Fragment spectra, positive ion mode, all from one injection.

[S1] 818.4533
113.0599   999 C6H9O2+ | 97.0652   418 C6H9O+ | 95.0496   284 C6H7O+ | 145.0495   243 | 275.1123   155 C12H19O7+ | 85.0289   141 C4H5O2+ | 257.1019   106 C12H17O6+ | 163.0601   103 C6H11O5+ | 69.0342   91 C4H5O+ | 239.0913   84 C12H15O5+ | 127.0391   84 | 297.2213   83 C21H29O+ | 115.0756   65 C6H11O2+ | 325.1125   61 C12H21O10+ | 315.2316   32
Ion C40H68NO16+, likely [M+NH4]+ of C40H64O16; structure open. Estimated probability 0.99. Eluted at 381 s.

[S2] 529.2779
467.2764   999 C27H40NaO5+ loss of CH2O3 | 511.2662   224 C28H40NaO7+ loss of H2O | 529.2784   159 C28H42NaO8+ precursor | 460.3142   63 | 62.0915   47
Ion formula C28H42NaO8+; adduct and structure open. Estimated probability 0.93. Eluted at 410 s.

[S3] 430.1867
120.0810   999 C8H10N+ | 166.0863   380 C9H12NO2+ | 384.1796   258 C22H26NO5+ loss of CH2O2 | 338.1757   181 C21H24NO3+ loss of C2H4O4 | 366.1695   39 | 336.1784   39 | 161.0961   31
Ion C23H28NO7+, likely [M+H]+ of C23H27NO7; structure open. Estimated probability 0.91. Eluted at 392 s.

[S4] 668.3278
113.0600   999 C6H9O2+ | 117.0185   554 C4H5O4+ | 299.2003   332 C20H27O2+ | 163.0237   238 C5H7O6+ | 95.0496   207 C6H7O+ | 281.1901   176 C20H25O+ | 169.0495   143 C8H9O4+ | 327.1927   79 | 345.2038   71 | 275.0764   66 C11H15O8+ | 141.0547   46 C7H9O3+ | 201.0764   44 C9H13O5+ | 69.0342   42 C4H5O+ | 71.0499   39 | 309.1845   33
Ion C33H50NO13+, likely [M+NH4]+ of C33H46O13; structure open. Estimated probability 0.94. Eluted at 431 s.

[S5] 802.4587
113.0600   999 C6H9O2+ | 97.0652   382 C6H9O+ | 95.0496   282 C6H7O+ | 145.0496   230 | 85.0290   155 C4H5O2+ | 275.1125   155 C12H19O7+ | 163.0602   106 C6H11O5+ | 257.1018   101 C12H17O6+ | 69.0342   99 C4H5O+ | 127.0392   81 | 239.0914   70 C12H15O5+ | 115.0756   60 C6H11O2+ | 325.1132   50 C12H21O10+ | 97.0288   39
Ion C40H68NO15+, likely [M+NH4]+ of C40H64O15; structure open. Likely class: Steroids and steroid derivatives. Estimated probability 0.99. Eluted at 400 s.

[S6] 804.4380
113.0600   999 C6H9O2+ | 97.0652   420 C6H9O+ | 95.0496   280 C6H7O+ | 145.0494   203 | 275.1123   150 C12H19O7+ | 85.0290   122 C4H5O2+ | 257.1018   104 C12H17O6+ | 69.0342   86 C4H5O+ | 127.0390   79 | 115.0757   74 C6H11O2+ | 163.0600   72 C6H11O5+ | 239.0916   69 C12H15O5+ | 325.1130   51 C12H21O10+ | 297.2218   41 C21H29O+
Ion C39H66NO16+, likely [M+NH4]+ of C39H62O16; structure open. Estimated probability 0.98. Eluted at 384 s.

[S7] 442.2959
424.2845   999 C27H38NO3+ loss of H2O | 442.2950   879 C27H40NO4+ precursor | 59.0499   104 C3H7O+ | 117.0914   57 C6H13O2+
Tentative composition C27H40NO4+. Estimated probability 0.74. Eluted at 392 s.

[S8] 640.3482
460.2844   999 C30H38NO3+ | 622.3372   751 C36H48NO8+ loss of H2O | 640.3474   519 C36H50NO9+ precursor | 442.2738   174 C30H36NO2+ | 478.2957   133 C30H40NO4+
C36H50NO9+ fits the precursor and fragments; [M+H]+ of C36H49NO9. Structure not assigned. Eluted at 385 s.

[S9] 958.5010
97.0652   999 C6H9O+ | 113.0600   305 C6H9O2+ | 273.1330   263 C13H21O6+ | 87.0446   229 C4H7O2+ | 95.0496   216 C6H7O+ | 115.0756   135 C6H11O2+ | 85.0290   82 C4H5O2+ | 69.0343   80 C4H5O+ | 143.0705   80 C7H11O3+ | 129.0548   76 C6H9O3+ | 131.0704   74 C6H11O3+ | 255.1230   69 C13H19O5+ | 79.0548   57 C6H7+ | 199.0964   56 C10H15O4+ | 223.0965   55 C12H15O4+ | 323.1328   52 C13H23O9+ | 241.1071   47 C12H17O5+ | 181.0858   47 C10H13O3+
Ion C47H76NO19+, likely [M+NH4]+ of C47H72O19; structure open. Estimated probability 0.99. Eluted at 404 s.

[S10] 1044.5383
113.0600   999 C6H9O2+ | 225.1122   691 C12H17O4+ | 97.0652   434 C6H9O+ | 95.0496   320 C6H7O+ | 131.0702   305 C6H11O3+ | 275.1120   196 C12H19O7+ | 299.1996   153 C20H27O2+ | 181.0857   105 C10H13O3+ | 345.2052   101 C21H29O4+ | 405.1780   84 | 207.1020   81 C12H15O3+ | 189.0758   73 C8H13O5+ | 145.0494   71 | 257.1022   66 C12H17O6+ | 281.1894   60 C20H25O+ | 239.0914   52 C12H15O5+ | 115.0756   52 C6H11O2+ | 243.1227   49 C12H19O5+
Ion C51H82NO21+, likely [M+NH4]+ of C51H78O21; structure open. Estimated probability 0.96. Eluted at 427 s.
Structure candidates for C51H78O21 [M+NH4]+, most likely first: 0.08 COC1CC(OC2CC3=CCC4C(=O)C(c5ccoc5C)CCC4C3(C)CC2O)OC(C)C1OC1CC(O)C(OC2CC(O)C(OC3CC(O)C(OC4OC(CO)C(O)C(O)C4O)C(C)O3)C(C)O2)C(C)O1 (in silico) | 0.05 COC1CC(OC2C(O)CC(OC3C(O)CC(OC4C(O)CC(OC5CC6=CCC7C(=O)C(c8ccoc8C)CCC7C6(C)CC5O)OC4C)OC3C)OC2C)OC(C)C1OC1OC(CO)C(O)C(O)C1O (in silico) | 0.87 not listed

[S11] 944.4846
97.0652   999 C6H9O+ | 113.0600   379 C6H9O2+ | 273.1331   345 C13H21O6+ | 95.0496   230 C6H7O+ | 87.0446   225 C4H7O2+ | 131.0704   185 C6H11O3+ | 115.0756   135 C6H11O2+ | 143.0703   127 C7H11O3+ | 69.0342   117 C4H5O+ | 85.0290   112 C4H5O2+ | 255.1227   94 C13H19O5+ | 129.0548   84 C6H9O3+ | 225.1123   78 C12H17O4+ | 241.1070   78 C12H17O5+ | 199.0963   69 C10H15O4+ | 223.0966   64 C12H15O4+ | 281.1896   59 C20H25O+ | 299.2009   51 C20H27O2+
Ion C46H74NO19+, likely [M+NH4]+ of C46H70O19; structure open. Estimated probability 0.98. Eluted at 401 s.

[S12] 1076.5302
113.0600   999 C6H9O2+ | 275.1128   399 C12H19O7+ | 95.0496   284 C6H7O+ | 97.0651   283 C6H9O+ | 225.1121   270 C12H17O4+ | 145.0496   187 | 85.0290   143 C4H5O2+ | 325.1123   132 C12H21O10+ | 257.1020   128 C12H17O6+ | 163.0596   117 C6H11O5+ | 131.0704   117 C6H11O3+ | 181.0860   96 C10H13O3+ | 336.1729   91 | 239.0905   87 C12H15O5+ | 336.2087   85 | 115.0759   61 C6H11O2+ | 521.2690   58 | 127.0390   56
Ion C51H82NO23+, likely [M+NH4]+ of C51H78O23; structure open. Likely class: Organooxygen compounds. Estimated probability 0.96. Eluted at 393 s.

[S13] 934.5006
113.0601   999 C6H9O2+ | 97.0653   305 C6H9O+ | 95.0497   274 C6H7O+ | 275.1125   262 C12H19O7+ | 225.1123   244 C12H17O4+ | 145.0496   243 | 85.0290   151 C4H5O2+ | 325.1129   126 C12H21O10+ | 163.0602   121 C6H11O5+ | 257.1022   109 C12H17O6+ | 69.0341   102 C4H5O+ | 127.0392   77 | 115.0757   62 C6H11O2+ | 239.0917   61 C12H15O5+ | 181.0862   45 C10H13O3+ | 131.0702   38 | 336.1361   34 | 437.1656   33
Ion C45H76NO19+, likely [M+NH4]+ of C45H72O19; structure open. Estimated probability 0.98. Eluted at 408 s.

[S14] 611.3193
565.3138   999 C30H41N6O5+ loss of CH2O2 | 583.3248   569 C30H43N6O6+ loss of CO | 213.1383   495 C14H17N2+ | 259.1444   464 C15H19N2O2+ | 537.3174   390 C29H41N6O4+ loss of C2H2O3 | 70.0658   334 C4H8N+ | 452.2303   320 C24H30N5O4+ | 611.3171   255 C31H43N6O7+ precursor | 401.1792   253 C15H25N6O7+ | 183.1495   224 C10H19N2O+ | 498.2339   200 C25H32N5O6+ | 298.1541   193 | 593.3094   192 C31H41N6O6+ loss of H2O | 335.1712   166 C16H23N4O4+ | 307.1758   145 | 155.0819   140 C7H11N2O2+ | 520.2909   126 C29H38N5O4+ loss of C2H5NO3 | 355.1759   124
Ion C31H43N6O7+, likely [M+H]+ of C31H42N6O7; structure open. Estimated probability 0.98. Eluted at 386 s.

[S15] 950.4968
113.0600   999 C6H9O2+ | 97.0652   379 C6H9O+ | 145.0495   251 | 275.1123   221 C12H19O7+ | 95.0496   190 C6H7O+ | 85.0289   142 C4H5O2+ | 325.1128   112 C12H21O10+ | 163.0601   111 C6H11O5+ | 127.0390   88 | 257.1020   82 C12H17O6+ | 115.0756   71 C6H11O2+ | 69.0342   68 C4H5O+ | 239.0915   64 C12H15O5+ | 97.0288   39 | 189.0756   34
Ion C45H76NO20+, likely [M+NH4]+ of C45H72O20; structure open. Estimated probability 0.97. Eluted at 380 s.

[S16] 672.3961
297.2214   999 C21H29O+ | 315.2320   678 C21H31O2+ | 87.0446   358 C4H7O2+ | 279.2108   172 C21H27+ | 85.0290   155 C4H5O2+ | 253.1945   136 C19H25+ | 271.2057   113 C19H27O+ | 135.1171   108 C10H15+ | 121.1015   97 C9H13+ | 143.0707   84 C7H11O3+ | 85.0654   77 C5H9O+ | 333.2419   71 C21H33O3+ | 159.1171   66 C12H15+ | 111.0446   65 C6H7O2+ | 83.0495   57 C5H7O+ | 129.0551   54 C6H9O3+ | 109.1015   52 C8H13+ | 99.0446   48 C5H7O2+
Ion C34H58NO12+, likely [M+NH4]+ of C34H54O12; structure open. Estimated probability 0.97. Eluted at 391 s.

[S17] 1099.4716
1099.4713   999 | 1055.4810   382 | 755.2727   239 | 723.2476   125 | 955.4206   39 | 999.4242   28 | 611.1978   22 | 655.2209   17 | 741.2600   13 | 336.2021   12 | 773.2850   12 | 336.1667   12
Unassigned. Eluted at 404 s.

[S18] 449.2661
337.2736   999 C21H37O3+ | 169.0260   303 C4H10O5P+ | 113.0001   260 CH6O4P+ | 95.0860   123 C7H11+ | 81.0705   115 C6H9+ | 263.2368   88 C18H31O+ | 187.0367   86 C4H12O6P+ | 109.1015   79 C8H13+ | 83.0861   65 C6H11+ | 67.0550   61 C5H7+ | 69.0706   57 C5H9+ | 245.2258   50 C18H29+ | 97.1016   49 C7H13+ | 123.1170   49 C9H15+ | 121.1011   42 C9H13+ | 133.1013   33 | 57.0343   32 | 93.0705   30
Ion C22H42O7P+, likely [M+H]+ of C22H41O7P; structure open. Estimated probability 0.96. Eluted at 458 s.
Structure candidates for C22H41O7P [M+H]+, most likely first: 0.44 CCCCCC=CCC=CCCCCCCCC(=O)OCC(O)COP(=O)(O)OC | 0.05 CCCCCC=CCC=CCCCCCCCC(=O)OC(CO)COP(=O)(O)OC (in silico) | 0.51 not listed

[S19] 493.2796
313.2159   999 C21H29O2+ | 269.1898   994 C19H25O+ | 295.2055   369 C21H27O+ | 241.1948   139 C18H25+ | 251.1791   76 C19H23+ | 331.2274   45 C21H31O3+ | 267.2104   44 C20H27+ | 277.1943   38 | 173.0964   31
Ion formula C27H41O8+; adduct and structure open. Estimated probability 0.93. Eluted at 437 s.

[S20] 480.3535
462.3435   999 C24H48NO7+ loss of H2O | 206.1023   713 C8H16NO5+ | 308.2946   562 | 480.3531   550 C24H50NO8+ precursor | 444.3318   422 C24H46NO6+ loss of 2 H2O | 342.2998   247 C20H40NO3+ | 462.2877   151 | 186.0757   141 C8H12NO4+ | 426.3200   130 C24H44NO5+ loss of 3 H2O | 86.0602   119 C4H8NO+ | 336.1591   118 | 336.1961   113 | 60.0450   111 C2H6NO+ | 204.0856   92 | 188.0923   92 C8H14NO4+ | 300.2916   68 C18H38NO2+ | 102.0552   65 C4H8NO2+ | 332.9504   61
Ion C24H50NO8+, likely [M+H]+ of C24H49NO8; structure open. Estimated probability 0.89. Eluted at 416 s.

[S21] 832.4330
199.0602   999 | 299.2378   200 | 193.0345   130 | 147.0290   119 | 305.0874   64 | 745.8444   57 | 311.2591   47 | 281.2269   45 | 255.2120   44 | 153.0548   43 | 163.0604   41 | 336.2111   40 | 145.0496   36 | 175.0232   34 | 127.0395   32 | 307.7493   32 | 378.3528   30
Unknown. Eluted at 432 s.

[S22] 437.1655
113.0600   999 C6H9O2+ | 97.0652   979 C6H9O+ | 85.0290   559 C4H5O2+ | 95.0496   495 C6H7O+ | 145.0495   307 | 69.0342   239 C4H5O+ | 127.0391   192 | 97.0289   154 C5H5O2+ | 79.0550   75 C6H7+ | 67.0550   71 C5H7+ | 69.0707   67 C5H9+ | 109.0288   55 C6H5O2+ | 257.1020   54 C12H17O6+ | 71.0498   54 C4H7O+ | 111.0443   52 C6H7O2+ | 91.0396   51 C3H7O3+ | 81.0340   44 C5H5O+ | 239.0910   43 C12H15O5+
Ion formula C18H29O12+; adduct and structure open. Estimated probability 1.00. Eluted at 384 s.

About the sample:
Organism: Huernia zebrina
MS platform: Orbitrap Fusion
Material: leaf
Setting: botanical garden, adult live plants
Dataset: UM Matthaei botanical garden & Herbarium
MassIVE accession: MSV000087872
